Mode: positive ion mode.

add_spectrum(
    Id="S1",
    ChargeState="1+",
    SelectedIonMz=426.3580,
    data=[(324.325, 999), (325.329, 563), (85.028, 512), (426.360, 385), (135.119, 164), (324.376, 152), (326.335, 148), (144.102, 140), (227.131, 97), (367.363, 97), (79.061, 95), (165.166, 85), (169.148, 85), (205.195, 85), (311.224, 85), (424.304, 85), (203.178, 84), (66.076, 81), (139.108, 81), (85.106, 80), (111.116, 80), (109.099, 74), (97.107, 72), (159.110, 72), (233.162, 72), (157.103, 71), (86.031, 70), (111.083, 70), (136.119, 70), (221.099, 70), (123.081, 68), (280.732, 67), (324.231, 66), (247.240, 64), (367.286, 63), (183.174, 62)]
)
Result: Lipid: CAR 18:1 (C25H47NO4, [M+H]+). Retention 7.5 min.
Assigned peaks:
  426.360 = C25H48NO4+ (precursor)
  367.286 = C22H39O4+ (C3H9N lost)
  324.325 = C21H42NO+ (C4H6O3 lost)
  205.195 = C15H25+
  203.178 = C15H23+
  183.174 = C12H23O+
  144.102 = C7H14NO2+
  123.081 = C8H11O+
  85.028 = C4H5O2+

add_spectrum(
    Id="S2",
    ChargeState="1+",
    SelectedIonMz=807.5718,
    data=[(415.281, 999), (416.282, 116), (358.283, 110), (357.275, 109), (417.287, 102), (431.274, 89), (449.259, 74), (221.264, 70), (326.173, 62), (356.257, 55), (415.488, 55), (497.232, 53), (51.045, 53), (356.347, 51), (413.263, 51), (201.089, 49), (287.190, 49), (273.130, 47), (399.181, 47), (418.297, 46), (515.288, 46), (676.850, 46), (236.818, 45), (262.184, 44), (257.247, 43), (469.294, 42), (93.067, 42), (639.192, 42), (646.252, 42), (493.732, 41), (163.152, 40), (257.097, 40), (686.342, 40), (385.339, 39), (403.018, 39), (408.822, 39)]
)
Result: Composition C48H80NaO8+; not identified further. Retention 5.8 min.
Assigned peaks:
  415.281 = C24H40NaO4+
  399.181 = C23H27O6+
  357.275 = C22H38NaO2+
  273.130 = C11H22NaO6+
  257.247 = C16H33O2+
  257.097 = C19H13O+
  201.089 = C11H14NaO2+

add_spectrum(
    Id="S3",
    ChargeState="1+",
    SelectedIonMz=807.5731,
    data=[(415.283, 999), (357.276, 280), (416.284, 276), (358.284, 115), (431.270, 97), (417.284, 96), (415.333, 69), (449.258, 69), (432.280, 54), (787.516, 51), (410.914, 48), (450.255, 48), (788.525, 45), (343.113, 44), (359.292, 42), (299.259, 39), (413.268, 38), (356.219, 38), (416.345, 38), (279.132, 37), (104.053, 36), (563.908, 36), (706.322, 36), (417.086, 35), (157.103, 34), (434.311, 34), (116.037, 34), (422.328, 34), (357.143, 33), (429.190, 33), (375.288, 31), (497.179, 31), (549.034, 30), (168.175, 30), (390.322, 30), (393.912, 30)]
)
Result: Composition C48H80NaO8+; not identified further. Retention 5.7 min.
Assigned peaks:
  357.276 = C22H38NaO2+

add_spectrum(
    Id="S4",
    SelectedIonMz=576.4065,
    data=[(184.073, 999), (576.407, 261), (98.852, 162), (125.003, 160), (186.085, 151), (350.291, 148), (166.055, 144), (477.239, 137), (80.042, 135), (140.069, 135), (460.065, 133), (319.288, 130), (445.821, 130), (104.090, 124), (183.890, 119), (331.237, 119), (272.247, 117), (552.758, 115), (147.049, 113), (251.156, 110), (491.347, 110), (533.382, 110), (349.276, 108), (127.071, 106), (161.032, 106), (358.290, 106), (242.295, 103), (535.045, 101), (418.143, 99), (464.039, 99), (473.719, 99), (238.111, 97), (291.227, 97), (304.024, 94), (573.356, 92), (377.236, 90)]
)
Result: No annotation. Retention 7.8 min.

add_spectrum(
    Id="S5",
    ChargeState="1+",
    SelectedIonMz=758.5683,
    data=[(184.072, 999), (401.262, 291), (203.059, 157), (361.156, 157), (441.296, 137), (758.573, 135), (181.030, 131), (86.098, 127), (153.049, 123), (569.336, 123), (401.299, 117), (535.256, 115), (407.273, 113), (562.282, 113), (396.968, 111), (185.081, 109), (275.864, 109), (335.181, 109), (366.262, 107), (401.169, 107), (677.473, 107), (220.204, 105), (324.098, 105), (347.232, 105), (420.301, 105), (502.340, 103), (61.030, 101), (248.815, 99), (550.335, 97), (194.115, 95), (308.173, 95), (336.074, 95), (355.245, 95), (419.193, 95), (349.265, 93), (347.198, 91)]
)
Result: PC 34:2, C42H80NO8P, [M+H]+; phosphatidylcholine by its class-specific fragments. Retention 8.1 min.
Assigned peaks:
  758.573 = C42H81NO8P+ (precursor)
  441.296 = C21H46O7P+
  366.262 = C21H36NO4+
  361.156 = C20H26O4P+
  347.198 = C17H32O5P+
  324.098 = C15H19NO5P+
  185.081 = C9H13O4+
  184.072 = C9H12O4+•

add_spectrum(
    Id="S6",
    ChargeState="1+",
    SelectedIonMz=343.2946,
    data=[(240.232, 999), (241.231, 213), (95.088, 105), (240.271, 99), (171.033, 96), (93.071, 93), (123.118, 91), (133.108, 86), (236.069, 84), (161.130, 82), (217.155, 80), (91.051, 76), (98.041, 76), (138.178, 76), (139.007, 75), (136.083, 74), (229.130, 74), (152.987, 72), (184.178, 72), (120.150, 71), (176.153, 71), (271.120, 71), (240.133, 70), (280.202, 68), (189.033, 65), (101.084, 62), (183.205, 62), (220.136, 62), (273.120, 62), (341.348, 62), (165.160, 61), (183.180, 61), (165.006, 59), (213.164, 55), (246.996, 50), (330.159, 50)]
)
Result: Composition C19H39N2O3+; not identified further. Likely class: Carboxylic acids and derivatives. Retention 5.5 min.
Assigned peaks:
  240.232 = C15H30NO+ (C4H9NO2 lost)
  217.155 = C10H21N2O3+ (C9H18 lost)
  93.071 = C7H9+
  91.051 = C2H7N2O2+

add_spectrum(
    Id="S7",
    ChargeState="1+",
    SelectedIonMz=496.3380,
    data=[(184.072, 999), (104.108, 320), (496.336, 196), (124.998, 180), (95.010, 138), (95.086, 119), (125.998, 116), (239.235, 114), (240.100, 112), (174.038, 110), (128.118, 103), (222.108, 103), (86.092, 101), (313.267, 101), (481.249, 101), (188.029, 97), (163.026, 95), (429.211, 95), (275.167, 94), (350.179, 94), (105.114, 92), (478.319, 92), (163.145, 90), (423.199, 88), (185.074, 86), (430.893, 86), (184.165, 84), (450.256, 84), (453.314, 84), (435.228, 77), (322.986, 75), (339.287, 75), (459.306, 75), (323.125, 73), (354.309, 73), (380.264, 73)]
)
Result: Lipid: LPC 16:0 (C24H50NO7P, [M+H]+). Branching and the place of the chain on the backbone are not determined. Retention 7.2 min.
Assigned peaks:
  496.336 = C24H51NO7P+ (precursor)
  339.287 = C21H39O3+ (C3H12NO4P lost)
  240.100 = C8H19NO5P+
  184.072 = C5H15NO4P+
  95.086 = C7H11+

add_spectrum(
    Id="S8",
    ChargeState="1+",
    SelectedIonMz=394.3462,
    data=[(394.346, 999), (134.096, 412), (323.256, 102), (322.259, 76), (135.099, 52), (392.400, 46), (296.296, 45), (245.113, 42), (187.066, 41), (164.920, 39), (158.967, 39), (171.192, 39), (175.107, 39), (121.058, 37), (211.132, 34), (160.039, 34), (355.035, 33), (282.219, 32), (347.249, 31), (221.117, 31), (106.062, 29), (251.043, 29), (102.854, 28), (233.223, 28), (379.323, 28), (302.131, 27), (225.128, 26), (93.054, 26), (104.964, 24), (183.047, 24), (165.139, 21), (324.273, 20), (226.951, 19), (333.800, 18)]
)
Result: Likely formula C28H43N ([M+H]+, ion C28H44N+). Likely class: Benzene and substituted derivatives. Retention 10.7 min.
Chance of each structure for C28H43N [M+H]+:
  DODPA, CC(C)(C)CC(C)(C)c1ccc(Nc2ccc(C(C)(C)CC(C)(C)C)cc2)cc1, p=0.30
  CCC(C)CC(C)(C)c1ccc(Nc2ccc(C(C)(C)CC(C)(C)C)cc2)cc1, p=0.05
  none of these, p=0.65
Assigned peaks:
  394.346 = C28H44N+ (precursor)
  134.096 = C9H12N+

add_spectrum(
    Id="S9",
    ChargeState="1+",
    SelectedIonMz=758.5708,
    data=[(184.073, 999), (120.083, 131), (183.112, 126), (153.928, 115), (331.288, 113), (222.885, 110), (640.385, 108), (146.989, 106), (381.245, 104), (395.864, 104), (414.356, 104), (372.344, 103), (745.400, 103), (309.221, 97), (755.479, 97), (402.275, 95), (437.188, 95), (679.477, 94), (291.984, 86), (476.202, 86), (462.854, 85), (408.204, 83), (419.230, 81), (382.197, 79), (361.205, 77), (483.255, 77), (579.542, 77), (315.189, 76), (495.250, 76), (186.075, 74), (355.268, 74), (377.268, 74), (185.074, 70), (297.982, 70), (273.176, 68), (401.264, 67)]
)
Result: Fragments are those of a phosphatidylcholine. Mass fits PC 34:2, C42H80NO8P, as [M+H]+. Retention 8.1 min.
Assigned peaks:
  414.356 = C24H48NO4+
  402.275 = C21H41NO4P+
  382.197 = C16H33NO7P+
  377.268 = C23H37O4+
  331.288 = C22H37NO+•
  309.221 = C22H29O+
  184.073 = C5H15NO4P+

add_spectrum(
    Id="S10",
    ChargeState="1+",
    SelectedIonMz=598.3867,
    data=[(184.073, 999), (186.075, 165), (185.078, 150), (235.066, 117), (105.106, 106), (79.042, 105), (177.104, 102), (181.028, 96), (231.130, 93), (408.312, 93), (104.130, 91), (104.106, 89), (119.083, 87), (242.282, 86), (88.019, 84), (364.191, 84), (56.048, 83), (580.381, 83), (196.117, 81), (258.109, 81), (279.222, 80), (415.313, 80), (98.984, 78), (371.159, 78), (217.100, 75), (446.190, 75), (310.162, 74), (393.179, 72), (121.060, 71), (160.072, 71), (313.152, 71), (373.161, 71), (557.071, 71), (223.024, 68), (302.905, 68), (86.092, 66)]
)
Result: LPC 24:5, C32H56NO7P, [M+H]+; lysophosphatidylcholine by its class-specific fragments. Retention 7.2 min.
Assigned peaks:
  408.312 = C24H42NO4+ (C8H15O3P lost)
  258.109 = C8H21NO6P+
  184.073 = C5H15NO4P+
  98.984 = H4O4P+
  79.042 = C5H5N+•

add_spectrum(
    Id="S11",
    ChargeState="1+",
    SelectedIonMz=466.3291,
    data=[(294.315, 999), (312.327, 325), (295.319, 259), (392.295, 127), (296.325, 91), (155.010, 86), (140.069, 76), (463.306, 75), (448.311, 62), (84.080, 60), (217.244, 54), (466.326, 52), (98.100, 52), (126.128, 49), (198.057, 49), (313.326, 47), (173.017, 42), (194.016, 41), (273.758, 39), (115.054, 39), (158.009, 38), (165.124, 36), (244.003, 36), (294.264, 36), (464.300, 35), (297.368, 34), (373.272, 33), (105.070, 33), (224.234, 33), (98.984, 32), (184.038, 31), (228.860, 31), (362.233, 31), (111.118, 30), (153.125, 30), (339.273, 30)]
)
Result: Likely formula C23H48NO6P ([M+H]+, ion C23H49NO6P+). Retention 7.6 min.
Chance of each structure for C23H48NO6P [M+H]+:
  CCCCCCCCC=CCCCCCCCCNCCOP(=O)(O)OCC(O)CO (in silico), p=0.09
  none of these, p=0.91
Assigned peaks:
  466.326 = C23H49NO6P+ (precursor)
  312.327 = C20H42NO+ (C3H7O5P lost)
  294.315 = C20H40N+ (C3H9O6P lost)
  155.010 = C3H8O5P+
  126.128 = C8H16N+
  84.080 = C5H10N+

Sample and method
Organism: Mus musculus
Mass spectrometer: maXis
Study design: Metabolomes of organs from germ-free and specific pathogen free female mice were profiled to see how the microbiota shapes the chemistry of many body sites. Tissues were extracted with ethanol-water or methanol-water, with blanks and pooled mixes included.
This injection: health: healthy; genotype: specific pathogen free; sex: female; extract: ethanol-water (9:1); method: extraction ethanol-water (9:1); C18 positive ESI
Study: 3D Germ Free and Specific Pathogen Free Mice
